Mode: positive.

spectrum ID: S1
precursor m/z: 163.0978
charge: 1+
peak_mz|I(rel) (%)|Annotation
80.038|3.79|
80.050|2.84|
81.045|37.79|C4H5N2+
82.053|28.54|
83.061|12.67|C4H7N2+
93.045|2.38|
95.061|16.89|C5H7N2+
96.056|2.61|
96.069|2.32|
97.076|12.11|C5H9N2+
98.072|6.20|C4H8N3+
105.045|2.53|
107.061|6.20|C6H7N2+
108.056|3.08|
109.076|5.30|C6H9N2+
110.072|6.09|C5H8N3+
111.080|2.97|
120.056|6.52|C6H6N3+
121.064|6.90|
121.076|10.83|C7H9N2+
122.072|87.74|C6H8N3+
123.067|7.75|C5H7N4+
123.079|28.49|
123.092|5.75|C7H11N2+
124.087|10.36|C6H10N3+
124.100|2.33|
125.095|3.60|
136.087|36.91|C7H10N3+
137.092|2.30|
138.102|3.01|
140.082|13.23|
146.071|6.56|C8H8N3+
147.066|2.58|
147.091|2.54|
148.087|8.32|
163.098|100.00|C8H11N4+ precursor
-> Composition C8H11N4+; not identified further. (p = 1.00). RT = 624 s

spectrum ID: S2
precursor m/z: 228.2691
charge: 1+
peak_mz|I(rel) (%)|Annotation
106.040|0.98|
110.072|1.02|
116.144|25.90|C7H18N+
117.147|2.01|
122.071|0.60|
144.174|0.63|
146.071|0.61|
147.066|3.03|
147.079|0.64|
149.082|0.55|
161.082|0.68|
187.098|2.16|
188.092|1.39|
188.106|3.07|
202.109|0.53|
228.268|100.00|C15H34N+ precursor
-> Composition C15H34N+; not identified further. Likely class: Organonitrogen compounds. (p = 0.96). RT = 626 s

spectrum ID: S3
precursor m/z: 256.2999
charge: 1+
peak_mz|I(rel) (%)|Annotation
144.175|14.09|C9H22N+
145.178|1.70|
186.222|0.70|C12H28N+
256.300|100.00|C17H38N+ precursor
-> Composition C17H38N+; not identified further. Likely class: Organonitrogen compounds. (p = 1.00). RT = 627 s

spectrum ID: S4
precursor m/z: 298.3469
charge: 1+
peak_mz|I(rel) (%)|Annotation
85.102|0.51|
102.128|2.02|C6H16N+
184.206|0.73|
186.222|22.71|C12H28N+
187.225|3.80|
214.253|0.64|
298.347|100.00|C20H44N+ precursor
-> Composition C20H44N+; not identified further. Likely class: Organonitrogen compounds. (p = 0.97). RT = 627 s

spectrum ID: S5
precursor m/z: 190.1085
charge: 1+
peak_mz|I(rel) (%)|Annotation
80.050|16.47|C5H6N+
81.045|7.23|C4H5N2+
83.061|6.58|C4H7N2+
95.061|7.50|C5H7N2+
97.076|5.06|C5H9N2+
98.072|2.84|
107.061|21.66|C6H7N2+
108.056|15.92|C5H6N3+
109.076|13.34|C6H9N2+
110.072|19.48|C5H8N3+
111.079|9.19|
111.092|3.26|
112.087|5.24|C5H10N3+
121.076|4.31|C7H9N2+
122.071|14.81|C6H8N3+
123.067|3.66|
124.087|16.13|C6H10N3+
132.056|4.93|C7H6N3+
133.076|4.10|C8H9N2+
134.071|8.40|C7H8N3+
135.067|3.19|
136.087|6.35|C7H10N3+
141.053|2.92|
146.071|2.80|
147.066|4.25|C7H7N4+
148.087|31.98|C8H10N3+
149.082|100.00|C7H9N4+
150.089|19.19|
150.102|9.59|C8H12N3+
151.098|11.38|C7H11N4+
151.110|2.91|
163.098|11.54|C8H11N4+
173.082|12.27|C9H9N4+
174.102|3.04|
175.098|6.83|
190.108|46.02|C9H12N5+ precursor
-> Composition C9H12N5+; not identified further. (p = 0.97). RT = 628 s

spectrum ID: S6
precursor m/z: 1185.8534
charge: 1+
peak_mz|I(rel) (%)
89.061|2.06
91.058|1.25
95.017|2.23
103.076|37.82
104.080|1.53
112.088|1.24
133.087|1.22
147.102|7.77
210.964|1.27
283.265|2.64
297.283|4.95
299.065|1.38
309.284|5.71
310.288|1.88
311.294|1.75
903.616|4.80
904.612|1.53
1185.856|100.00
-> No confident match or formula. RT = 628 s

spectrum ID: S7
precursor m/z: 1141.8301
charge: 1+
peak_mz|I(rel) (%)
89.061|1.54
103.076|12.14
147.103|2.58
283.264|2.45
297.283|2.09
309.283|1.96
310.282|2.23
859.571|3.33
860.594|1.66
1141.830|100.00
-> Unassigned. RT = 629 s

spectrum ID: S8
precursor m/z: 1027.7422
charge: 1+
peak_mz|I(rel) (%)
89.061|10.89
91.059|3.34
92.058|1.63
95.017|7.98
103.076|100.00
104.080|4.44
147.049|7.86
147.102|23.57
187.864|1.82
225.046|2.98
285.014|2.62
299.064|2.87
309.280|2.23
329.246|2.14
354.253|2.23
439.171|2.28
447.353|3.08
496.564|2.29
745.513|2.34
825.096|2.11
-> Unknown. RT = 630 s

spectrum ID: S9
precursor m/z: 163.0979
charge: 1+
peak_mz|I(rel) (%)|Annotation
80.037|4.14|
80.050|2.69|
81.045|39.38|C4H5N2+
82.053|30.81|
83.061|12.25|C4H7N2+
95.061|16.92|C5H7N2+
96.056|3.15|
96.069|1.84|
97.076|12.41|C5H9N2+
98.072|5.81|C4H8N3+
105.045|2.94|
107.061|6.63|C6H7N2+
108.056|3.15|
109.076|3.99|C6H9N2+
110.072|5.62|C5H8N3+
111.080|2.66|
111.092|2.04|
113.964|2.42|
119.060|2.50|
120.056|5.87|C6H6N3+
121.064|7.54|
121.076|10.52|C7H9N2+
122.072|90.28|C6H8N3+
123.067|7.04|C5H7N4+
123.079|31.57|
123.092|4.61|C7H11N2+
124.087|8.25|C6H10N3+
125.095|3.01|
136.087|39.04|C7H10N3+
137.091|2.75|
138.103|2.78|
140.082|12.71|
146.071|5.65|C8H8N3+
147.066|2.28|
148.087|6.54|
163.098|100.00|C8H11N4+ precursor
-> Composition C8H11N4+; not identified further. (p = 1.00). RT = 631 s

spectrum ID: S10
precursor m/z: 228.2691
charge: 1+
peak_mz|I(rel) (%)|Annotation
85.102|0.58|
106.040|0.81|
110.071|1.10|
116.144|25.88|C7H18N+
117.147|2.34|
144.175|0.80|
146.071|0.62|
147.066|2.26|
147.079|0.67|
149.082|0.52|
161.082|0.72|
186.221|0.59|
187.098|1.91|
188.092|1.52|
188.106|2.98|
228.268|100.00|C15H34N+ precursor
-> Composition C15H34N+; not identified further. Likely class: Organonitrogen compounds. (p = 0.96). RT = 631 s

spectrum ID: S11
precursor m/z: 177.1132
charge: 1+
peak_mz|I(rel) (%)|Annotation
81.045|8.40|C4H5N2+
82.053|21.85|
83.061|8.22|C4H7N2+
93.045|7.74|C5H5N2+
94.053|11.98|
95.061|51.03|C5H7N2+
96.056|10.35|C4H6N3+
97.077|12.84|C5H9N2+
107.061|4.71|C6H7N2+
108.056|5.08|C5H6N3+
108.069|5.52|
109.077|15.97|C6H9N2+
110.072|33.89|C5H8N3+
111.080|7.12|
111.092|8.03|C6H11N2+
112.087|8.26|C5H10N3+
119.060|5.46|C7H7N2+
120.056|12.87|C6H6N3+
122.071|18.57|C6H8N3+
124.087|6.08|C6H10N3+
134.071|40.77|C7H8N3+
135.067|15.81|C6H7N4+
135.079|63.28|
136.087|62.45|C7H10N3+
137.082|100.00|C6H9N4+
137.107|4.77|C8H13N2+
138.102|6.57|C7H12N3+
149.082|5.83|C7H9N4+
150.102|8.95|C8H12N3+
151.097|6.16|C7H11N4+
154.098|5.48|
160.087|6.62|C9H10N3+
161.082|17.65|C8H9N4+
162.103|6.23|
175.098|9.38|
177.113|59.28|C9H13N4+ precursor
-> Composition C9H13N4+; not identified further. (p = 0.99). RT = 631 s

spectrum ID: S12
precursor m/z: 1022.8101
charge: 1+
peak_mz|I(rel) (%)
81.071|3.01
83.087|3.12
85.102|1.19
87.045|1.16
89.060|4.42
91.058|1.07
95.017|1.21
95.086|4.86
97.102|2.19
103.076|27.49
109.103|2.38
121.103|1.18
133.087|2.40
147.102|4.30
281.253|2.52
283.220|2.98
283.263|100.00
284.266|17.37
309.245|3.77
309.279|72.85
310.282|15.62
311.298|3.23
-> No confident match or formula. RT = 633 s

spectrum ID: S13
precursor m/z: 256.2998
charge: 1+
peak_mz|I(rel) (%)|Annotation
144.175|15.14|C9H22N+
145.178|1.62|
186.222|0.74|C12H28N+
256.300|100.00|C17H38N+ precursor
-> Composition C17H38N+; not identified further. Likely class: Organonitrogen compounds. (p = 1.00). RT = 633 s

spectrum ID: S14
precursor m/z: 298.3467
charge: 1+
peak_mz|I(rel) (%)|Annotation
85.102|0.54|
102.128|1.91|C6H16N+
184.206|0.66|
186.222|21.91|C12H28N+
187.225|3.34|
214.253|0.80|
298.346|100.00|C20H44N+ precursor
-> Composition C20H44N+; not identified further. Likely class: Organonitrogen compounds. (p = 0.97). RT = 633 s

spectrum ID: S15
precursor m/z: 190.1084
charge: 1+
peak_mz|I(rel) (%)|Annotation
80.050|17.68|C5H6N+
81.045|7.86|C4H5N2+
83.061|5.40|C4H7N2+
95.061|6.67|C5H7N2+
97.077|5.44|C5H9N2+
98.072|3.36|
107.061|22.89|C6H7N2+
108.056|16.82|C5H6N3+
109.076|11.34|C6H9N2+
110.072|17.76|C5H8N3+
111.080|9.25|
111.091|2.56|
112.087|4.17|C5H10N3+
121.076|3.96|
122.071|14.84|C6H8N3+
123.067|4.33|C5H7N4+
123.092|2.94|
124.087|16.70|C6H10N3+
132.056|4.94|C7H6N3+
133.076|2.94|
134.071|7.52|C7H8N3+
136.087|7.34|C7H10N3+
146.071|3.11|
147.066|4.72|C7H7N4+
148.087|31.59|C8H10N3+
149.082|100.00|C7H9N4+
150.089|15.50|
150.103|10.78|C8H12N3+
151.097|10.38|C7H11N4+
151.110|2.55|
152.105|3.08|
163.098|12.99|C8H11N4+
173.082|13.60|C9H9N4+
174.102|3.52|
175.098|7.39|
190.108|43.48|C9H12N5+ precursor
-> Composition C9H12N5+; not identified further. (p = 0.97). RT = 634 s

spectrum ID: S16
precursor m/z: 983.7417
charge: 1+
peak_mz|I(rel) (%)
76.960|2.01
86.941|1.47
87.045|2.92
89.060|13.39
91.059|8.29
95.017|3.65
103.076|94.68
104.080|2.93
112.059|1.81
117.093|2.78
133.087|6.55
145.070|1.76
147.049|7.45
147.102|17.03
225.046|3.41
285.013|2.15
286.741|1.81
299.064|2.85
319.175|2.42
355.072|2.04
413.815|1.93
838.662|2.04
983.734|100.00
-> No annotation. RT = 636 s

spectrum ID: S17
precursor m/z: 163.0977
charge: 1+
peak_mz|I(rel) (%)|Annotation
80.037|4.91|
80.050|2.32|
81.045|39.26|C4H5N2+
82.053|33.11|
83.061|12.59|C4H7N2+
95.061|16.97|C5H7N2+
96.056|2.18|
96.069|2.18|
97.076|12.81|C5H9N2+
98.072|6.11|C4H8N3+
105.045|2.63|
107.061|6.32|C6H7N2+
108.056|3.23|
109.076|5.11|C6H9N2+
110.072|4.82|C5H8N3+
111.080|2.93|
111.091|2.01|
113.964|2.32|
119.060|2.14|
120.056|5.67|C6H6N3+
121.064|7.42|
121.076|10.53|C7H9N2+
122.072|89.06|C6H8N3+
123.067|6.21|C5H7N4+
123.079|31.27|
123.092|5.13|C7H11N2+
124.087|9.45|C6H10N3+
125.095|2.97|
136.087|39.38|C7H10N3+
137.091|2.92|
138.102|2.74|
140.082|12.65|
146.071|5.26|C8H8N3+
147.066|2.50|
148.087|7.88|
163.098|100.00|C8H11N4+ precursor
-> Composition C8H11N4+; not identified further. (p = 1.00). RT = 636 s

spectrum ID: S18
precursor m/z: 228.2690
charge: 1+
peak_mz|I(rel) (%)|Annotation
106.040|1.06|
110.072|1.18|
116.144|24.21|C7H18N+
117.147|2.22|
122.072|0.56|
144.175|0.60|
146.071|0.61|
147.066|2.90|
147.079|0.70|
149.082|0.60|
161.082|0.81|
187.098|2.21|
188.092|1.59|
188.106|3.13|
202.109|0.51|
228.268|100.00|C15H34N+ precursor
-> Composition C15H34N+; not identified further. Likely class: Organonitrogen compounds. (p = 0.96). RT = 637 s

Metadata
MS platform: Q Exactive
Preparation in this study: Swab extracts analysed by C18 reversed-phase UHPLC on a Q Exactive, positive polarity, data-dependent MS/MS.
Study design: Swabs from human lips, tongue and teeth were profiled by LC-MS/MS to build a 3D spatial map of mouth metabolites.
Run type: standard
Method: C18 RP-UHPLC, Q Exactive, positive mode
Project: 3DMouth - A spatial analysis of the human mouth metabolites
Keywords: Human, Swab, Mouth, Teeth
Repository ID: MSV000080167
